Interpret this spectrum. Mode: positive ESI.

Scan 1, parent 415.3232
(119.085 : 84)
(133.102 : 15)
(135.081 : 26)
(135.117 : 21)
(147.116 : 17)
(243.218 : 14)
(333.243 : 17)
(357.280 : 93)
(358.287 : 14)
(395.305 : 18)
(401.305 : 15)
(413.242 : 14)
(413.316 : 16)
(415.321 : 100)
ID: The ion is C27H43O3+. Estimated probability 0.91. Observed at 6.8 min.
Peaks: 119.085 = C9H11+; 133.102 = C10H13+; 135.081 = C9H11O+; 135.117 = C10H15+; 147.116 = C11H15+; 333.243 = C21H33O3+ loss of C6H10; 357.280 = C24H37O2+ loss of C3H6O; 401.305 = C26H41O3+ loss of CH2; 415.321 = precursor

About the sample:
Species: Mus musculus
MS platform: maXis
Preparation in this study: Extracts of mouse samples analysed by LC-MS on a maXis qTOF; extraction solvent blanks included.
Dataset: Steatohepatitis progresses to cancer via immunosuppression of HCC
Keywords: HCC, NAFLD, NASH
Accession: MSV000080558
